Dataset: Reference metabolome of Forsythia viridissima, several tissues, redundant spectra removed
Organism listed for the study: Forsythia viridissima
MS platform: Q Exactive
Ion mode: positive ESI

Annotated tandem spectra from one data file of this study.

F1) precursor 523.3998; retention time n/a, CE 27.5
523.3997:100[C31H55O6+ (precursor)] 211.1330:33[C12H19O3+] 193.1225:28[C12H17O2+] 109.1015:11[C8H13+] 105.0703:9[C8H9+] 95.0861:19[C7H11+] 95.0497:11[C6H7O+] 91.0548:14[C7H7+] 85.1019:10[C6H13+] 85.0291:13[C4H5O2+] 83.0862:18[C6H11+] 81.0706:21[C6H9+] 81.0342:28[C5H5O+] 79.0550:11[C6H7+] 71.0864:16[C5H11+] 67.0551:18[C5H7+] 57.0708:26[C4H9+] 55.0551:9[C4H7+]
Result: Ion formula probably C31H55O6+.

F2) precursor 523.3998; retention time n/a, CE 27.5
523.3998:100[C31H55O6+ (precursor)] 313.2740:12[C19H37O3+] 211.1331:35[C12H19O3+] 193.1226:30[C12H17O2+] 105.0704:12[C8H9+] 95.0861:25[C7H11+] 95.0498:14[C6H7O+] 91.0549:18[C7H7+] 85.1019:13[C6H13+] 85.0291:17[C4H5O2+] 83.0863:21[C6H11+] 81.0706:29[C6H9+] 81.0342:38[C5H5O+] 79.0550:13[C6H7+] 71.0864:24[C5H11+] 67.0551:24[C5H7+] 57.0708:33[C4H9+] 55.0552:12[C4H7+]
Result: Composition C31H55O6+; not identified further.

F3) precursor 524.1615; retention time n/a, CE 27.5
211.0603:100[C10H11O5+] 193.0499:27[C10H9O4+] 167.0706:14[C9H11O3+] 165.0550:9[C9H9O3+] 149.0600:9[C9H9O2+] 147.0443:12[C9H7O2+] 137.0599:17[C8H9O2+] 123.0444:4[C7H7O2+] 121.0652:15[C8H9O+] 119.0495:14[C8H7O+] 103.0548:4[C8H7+] 93.0705:8[C7H9+] 91.0549:15[C7H7+] 79.0551:6[C6H7+] 67.0551:5[C5H7+]
Result: Ion formula probably C20H30NO15+.

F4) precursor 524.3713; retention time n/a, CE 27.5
524.3704:46[C26H55NO7P+ (precursor)] 506.3590:9 184.0734:96[C5H15NO4P+] 125.0000:27[C2H6O4P+] 104.1074:100[C5H14NO+] 86.0971:50[C5H12N+] 71.0737:5 60.0816:16[C3H10N+] 57.0708:5[C4H9+]
Result: [M+H]+ of LPC 18:0, C26H54NO7P (rule-based lipid annotation).

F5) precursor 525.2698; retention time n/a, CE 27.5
525.2722:16[C27H41O10+ (precursor)] 259.2057:100[C18H27O+] 165.1277:15[C11H17O+] 147.1170:24[C11H15+] 127.0391:23[C6H7O3+] 121.1015:24[C9H13+] 119.0859:25[C9H11+] 109.0288:18[C6H5O2+] 105.0703:16[C8H9+] 99.0809:72[C6H11O+] 95.0860:21[C7H11+] 93.0705:13[C7H9+] 85.0655:62[C5H9O+] 85.0290:23[C4H5O2+] 81.0706:14[C6H9+] 81.0341:19[C5H5O+] 69.0343:23[C4H5O+] 67.0550:16[C5H7+]
Result: Composition C27H41O10+; not identified further.

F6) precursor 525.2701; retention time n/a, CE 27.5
525.2714:20[C27H41O10+ (precursor)] 259.2060:100[C18H27O+] 165.1276:16[C11H17O+] 159.1173:14[C12H15+] 147.1169:28[C11H15+] 127.0392:23[C6H7O3+] 121.1015:28[C9H13+] 119.0859:30[C9H11+] 109.0287:17[C6H5O2+] 105.0704:22[C8H9+] 99.0810:82[C6H11O+] 95.0861:23[C7H11+] 85.0655:73[C5H9O+] 85.0291:26[C4H5O2+] 81.0706:16[C6H9+] 81.0342:21[C5H5O+] 69.0344:30[C4H5O+] 67.0551:20[C5H7+]
Result: Composition C27H41O10+; not identified further.

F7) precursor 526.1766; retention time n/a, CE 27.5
329.0869:14[C14H17O9+] 211.0603:100[C10H11O5+] 193.0498:48[C10H9O4+] 175.0392:5[C10H7O3+] 167.0704:25[C9H11O3+] 165.0549:13[C9H9O3+] 149.0596:11[C9H9O2+] 147.0442:16[C9H7O2+] 137.0599:25[C8H9O2+] 123.0445:7[C7H7O2+] 121.0651:24[C8H9O+] 119.0495:19[C8H7O+] 103.0547:6[C8H7+] 93.0705:11[C7H9+] 91.0549:20[C7H7+] 85.0290:6[C4H5O2+] 79.0550:8[C6H7+] 67.0552:7[C5H7+]
Result: Ion formula probably C20H32NO15+. Class: Prenol lipids.

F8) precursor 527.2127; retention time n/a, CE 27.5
369.1182:6[C17H21O9+] 207.0654:100[C11H11O4+] 175.0391:50[C10H7O3+] 147.0441:27[C9H7O2+] 119.0495:29[C8H7O+] 91.0548:19[C7H7+]
Result: Ion formula probably C25H35O12+.

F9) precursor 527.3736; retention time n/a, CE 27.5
527.3737:100[C33H51O5+ (precursor)] 435.3266:13[C30H43O2+ loss of C3H8O3] 157.1014:11[C12H13+] 145.1014:12[C11H13+] 143.0857:12[C11H11+] 131.0858:16[C10H11+] 119.0859:13[C9H11+] 107.0861:10[C8H11+] 105.0703:14[C8H9+] 95.0861:16[C7H11+] 93.0705:19[C7H9+] 91.0548:16[C7H7+] 81.0706:24[C6H9+] 81.0343:10[C5H5O+] 79.0549:18[C6H7+] 69.0707:10[C5H9+] 67.0551:22[C5H7+] 55.0551:11[C4H7+]
Result: Composition C33H51O5+; not identified further.

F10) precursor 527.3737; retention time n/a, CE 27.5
527.3738:100[C33H51O5+ (precursor)] 435.3266:10[C30H43O2+ loss of C3H8O3] 157.1015:11[C12H13+] 145.1014:11[C11H13+] 131.0857:13[C10H11+] 119.0859:12[C9H11+] 109.1016:10[C8H13+] 107.0861:13[C8H11+] 105.0704:14[C8H9+] 95.0861:14[C7H11+] 93.0705:19[C7H9+] 91.0549:19[C7H7+] 83.0862:9[C6H11+] 81.0706:23[C6H9+] 81.0343:17[C5H5O+] 79.0550:22[C6H7+] 67.0551:26[C5H7+] 55.0552:13[C4H7+]
Result: Composition C33H51O5+; not identified further.

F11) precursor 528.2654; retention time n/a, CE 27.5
331.1744:6 187.1330:100[C10H19O3+] 169.1224:99[C10H17O2+] 151.1118:19[C10H15O+] 145.0494:6[C6H9O4+] 123.1171:76[C9H15+] 109.1013:5[C8H13+] 97.1016:10[C7H13+] 97.0288:5[C5H5O2+] 95.0861:17[C7H11+] 95.0496:5[C6H7O+] 93.0704:10[C7H9+] 85.0652:5[C5H9O+] 85.0291:19[C4H5O2+] 81.0706:73[C6H9+] 71.0500:6[C4H7O+] 67.0550:13[C5H7+] 55.0551:7[C4H7+]
Result: Ion C22H42NO13+, likely [M+NH4]+ of C22H38O13; structure open.

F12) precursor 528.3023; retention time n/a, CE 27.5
217.1801:35[C12H25O3+] 199.1694:23[C12H23O2+] 133.0498:14[C5H9O4+] 129.1277:100[C8H17O+] 115.0395:17[C5H7O3+] 111.1173:84[C8H15+] 97.0290:14[C5H5O2+] 89.0604:30[C4H9O2+] 87.0448:11[C4H7O2+] 85.1019:5[C6H13+] 85.0291:14[C4H5O2+] 73.0656:11[C4H9O+] 71.0864:9[C5H11+] 71.0500:5[C4H7O+] 69.0708:54[C5H9+] 69.0344:19[C4H5O+] 57.0708:12[C4H9+] 55.0552:7[C4H7+]
Result: Ion C23H46NO12+, likely [M+NH4]+ of C23H42O12; structure open.

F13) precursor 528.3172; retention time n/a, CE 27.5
493.2799:89[C27H41O8+ loss of H2O + NH3] 285.1699:52[C15H25O5+] 283.1541:100[C15H23O5+] 211.1331:72[C12H19O3+] 193.1226:38[C12H17O2+] 163.1118:22[C11H15O+] 119.0858:22[C9H11+] 105.0704:28[C8H9+] 95.0498:25[C6H7O+] 93.0705:32[C7H9+] 91.0548:32[C7H7+] 85.0291:22[C4H5O2+] 83.0862:27[C6H11+] 83.0499:23[C5H7O+] 81.0706:33[C6H9+] 81.0342:62[C5H5O+] 79.0550:35[C6H7+] 67.0551:27[C5H7+]
Result: Ion C27H46NO9+, likely [M+NH4]+ of C27H42O9; structure open.

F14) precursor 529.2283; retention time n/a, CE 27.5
245.1180:5[C15H17O3+] 221.1174:38[C13H17O3+] 205.1224:14[C13H17O2+] 203.1068:100[C13H15O2+] 185.0967:6[C13H13O+] 161.0598:9[C10H9O2+] 157.1015:9[C12H13+] 149.0597:5[C9H9O2+] 142.0775:7 137.0596:4[C8H9O2+] 129.0548:7[C6H9O3+] 127.0392:5[C6H7O3+] 97.0289:6[C5H5O2+] 85.0291:40[C4H5O2+] 81.0342:4[C5H5O+] 71.0499:20[C4H7O+] 69.0343:7[C4H5O+] 57.0344:4[C3H5O+]
Result: Composition C25H37O12+; not identified further.

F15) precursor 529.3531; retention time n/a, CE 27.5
529.3568:17[C32H49O6+ (precursor)] 511.3432:12[C32H47O5+ loss of H2O] 469.3314:13[C30H45O4+ loss of C2H4O2] 451.3212:100[C30H43O3+ loss of C2H6O3] 189.1644:9[C14H21+] 175.1484:34[C13H19+] 145.1014:10[C11H13+] 135.1174:10[C10H15+] 133.1013:22[C10H13+] 121.1014:9[C9H13+] 119.0859:24[C9H11+] 107.0861:13[C8H11+] 105.0704:15[C8H9+] 95.0861:17[C7H11+] 93.0704:13[C7H9+] 81.0706:15[C6H9+] 79.0550:9[C6H7+] 67.0552:12[C5H7+]
Result: Ion C32H49O6+, likely [M+H]+ of C32H48O6; structure open.

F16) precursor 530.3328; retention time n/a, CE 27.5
495.2958:39[C27H43O8+ loss of H2O + NH3] 285.1697:95[C15H25O5+] 267.1592:29[C15H23O4+] 211.1330:100[C12H19O3+] 193.1225:63[C12H17O2+] 157.1013:19[C12H13+] 147.1169:17[C11H15+] 119.0860:22[C9H11+] 105.0704:26[C8H9+] 95.0498:30[C6H7O+] 93.0704:17[C7H9+] 91.0548:36[C7H7+] 85.0291:28[C4H5O2+] 83.0862:22[C6H11+] 81.0706:33[C6H9+] 81.0342:73[C5H5O+] 79.0550:27[C6H7+] 67.0551:25[C5H7+]
Result: Ion C27H48NO9+, likely [M+NH4]+ of C27H44O9; structure open.

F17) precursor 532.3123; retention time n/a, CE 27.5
249.0606:15[C9H13O8+] 231.0509:8[C9H11O7+] 203.1794:6[C15H23+] 151.1483:25[C11H19+] 145.0499:6[C6H9O4+] 127.0393:12[C6H7O3+] 109.1016:9[C8H13+] 105.0188:28[C3H5O4+] 97.0291:7[C5H5O2+] 95.0861:54[C7H11+] 93.0705:5[C7H9+] 87.0085:7[C3H3O3+] 85.0291:15[C4H5O2+] 81.0706:100[C6H9+] 79.0549:5[C6H7+] 71.0501:5[C4H7O+] 69.0707:19[C5H9+] 67.0552:6[C5H7+]
Result: Ion C26H46NO10+, likely [M+NH4]+ of C26H42O10; structure open.

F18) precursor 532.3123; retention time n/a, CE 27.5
203.1797:100[C15H23+] 151.0757:22[C9H11O2+] 147.1168:31[C11H15+] 145.0499:20[C6H9O4+] 133.1012:23[C10H13+] 127.0392:34[C6H7O3+] 121.1017:24[C9H13+] 119.0857:29[C9H11+] 109.1017:22[C8H13+] 109.0290:20[C6H5O2+] 107.0861:29[C8H11+] 105.0705:33[C8H9+] 105.0184:19[C3H5O4+] 97.0290:21[C5H5O2+] 95.0861:29[C7H11+] 93.0706:39[C7H9+] 85.0291:42[C4H5O2+] 81.0708:52[C6H9+]
Result: Ion C26H46NO10+, likely [M+NH4]+ of C26H42O10; structure open.

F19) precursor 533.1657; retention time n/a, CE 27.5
395.0974:13[C18H19O10+] 353.1386:6[C21H21O5+] 341.1383:5[C20H21O5+] 191.1433:5[C13H19O+] 175.0756:9[C11H11O2+] 167.0704:23[C9H11O3+] 165.0549:5[C9H9O3+] 147.0441:100[C9H7O2+] 137.0597:6[C8H9O2+] 127.0392:8[C6H7O3+] 119.0495:22[C8H7O+] 109.0289:8[C6H5O2+] 107.0495:5[C7H7O+] 97.0289:7[C5H5O2+] 91.0548:10[C7H7+] 85.0291:10[C4H5O2+] 81.0343:6[C5H5O+] 69.0343:5[C4H5O+]
Result: Ion C26H29O12+, likely [M+H]+ of C26H28O12; structure open.

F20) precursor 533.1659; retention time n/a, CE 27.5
395.0974:15[C18H19O10+] 353.1383:16[C21H21O5+] 341.1385:13[C20H21O5+] 199.0750:8[C13H11O2+] 193.0862:10[C11H13O3+] 187.0753:9[C12H11O2+] 175.0758:21[C11H11O2+] 167.0706:53[C9H11O3+] 147.0442:100[C9H7O2+] 137.0600:9[C8H9O2+] 127.0394:9[C6H7O3+] 119.0495:21[C8H7O+] 109.0289:8[C6H5O2+] 107.0496:9[C7H7O+] 97.0290:9[C5H5O2+] 91.0549:12[C7H7+] 85.0291:15[C4H5O2+] 69.0343:8[C4H5O+]
Result: Ion C26H29O12+, likely [M+H]+ of C26H28O12; structure open.
